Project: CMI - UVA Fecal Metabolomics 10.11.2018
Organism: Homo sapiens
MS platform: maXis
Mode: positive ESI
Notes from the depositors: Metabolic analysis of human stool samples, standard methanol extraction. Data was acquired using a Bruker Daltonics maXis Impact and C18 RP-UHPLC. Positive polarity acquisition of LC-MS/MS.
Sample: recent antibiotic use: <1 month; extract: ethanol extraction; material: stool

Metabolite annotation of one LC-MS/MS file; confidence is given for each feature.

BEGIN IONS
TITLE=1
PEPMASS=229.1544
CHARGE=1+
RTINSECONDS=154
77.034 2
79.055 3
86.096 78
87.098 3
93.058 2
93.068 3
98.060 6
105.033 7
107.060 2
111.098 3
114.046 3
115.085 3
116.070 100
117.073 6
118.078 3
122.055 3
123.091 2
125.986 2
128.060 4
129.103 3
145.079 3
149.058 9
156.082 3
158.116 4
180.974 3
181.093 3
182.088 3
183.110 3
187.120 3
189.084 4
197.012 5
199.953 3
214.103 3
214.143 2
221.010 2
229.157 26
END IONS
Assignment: Likely formula C11H20N2O3 ([M+H]+, ion C11H21N2O3+). Likely class: Carboxylic acids and derivatives. Estimated probability 0.92.
Peaks: 229.157 precursor; 116.070 C5H10NO2+; 105.033 C7H5O+; 98.060 C5H8NO+; 86.096 C5H12N+
Chance of each structure for C11H20N2O3 [M+H]+: 0.09 H-Ile-Pro-OH, CCC(C)C(N)C(=O)N1CCCC1C(=O)O; 0.08 Leucylproline, CC(C)CC(N)C(=O)N1CCCC1C(=O)O; 0.83 something else

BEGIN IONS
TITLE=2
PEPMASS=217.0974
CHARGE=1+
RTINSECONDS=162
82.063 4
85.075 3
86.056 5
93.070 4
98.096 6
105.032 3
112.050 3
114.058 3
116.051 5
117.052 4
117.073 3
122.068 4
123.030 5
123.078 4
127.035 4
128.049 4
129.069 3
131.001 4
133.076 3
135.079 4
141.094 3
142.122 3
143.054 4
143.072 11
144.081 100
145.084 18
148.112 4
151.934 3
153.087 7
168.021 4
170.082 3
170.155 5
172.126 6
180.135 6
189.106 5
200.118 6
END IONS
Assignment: Likely formula C12H12N2O2 ([M+H]+, ion C12H13N2O2+). Likely class: Indoles and derivatives. Estimated probability 0.91.
Peaks: 144.081 C10H10N+; 143.072 C10H9N+•; 93.070 C7H9+
Chance of each structure for C12H12N2O2 [M+H]+: 0.07 N-[2-(1H-indol-3-yl)ethyl]-2-oxoacetamide, O=CC(=O)NCCc1c[nH]c2ccccc12; 0.06 O=C(O)C1CCC2=Nc3ccccc3CN21; 0.87 something else

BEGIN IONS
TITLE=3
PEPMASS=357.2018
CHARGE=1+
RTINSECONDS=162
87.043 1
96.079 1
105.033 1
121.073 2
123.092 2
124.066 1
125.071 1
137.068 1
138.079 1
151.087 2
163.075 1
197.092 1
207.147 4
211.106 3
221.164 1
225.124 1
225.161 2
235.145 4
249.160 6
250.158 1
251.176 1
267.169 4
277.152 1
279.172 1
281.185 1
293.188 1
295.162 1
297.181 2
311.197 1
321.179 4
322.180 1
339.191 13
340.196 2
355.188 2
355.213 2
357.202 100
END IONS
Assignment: Ion formula probably C17H29N2O6+. This ion alone may not settle the call. Estimated probability 0.78.
Peaks: 357.202 precursor; 339.191 C17H27N2O5+; 321.179 C17H25N2O4+; 311.197 C16H27N2O4+; 297.181 C15H25N2O4+; 281.185 C15H25N2O3+; 267.169 C14H23N2O3+; 249.160 C14H21N2O2+; 221.164 C13H21N2O+; 211.106 C10H15N2O3+; 197.092 C9H13N2O3+; 163.075 C10H11O2+; 151.087 C8H11N2O+; 125.071 C6H9N2O+; 123.092 C7H11N2+; 105.033 C7H5O+
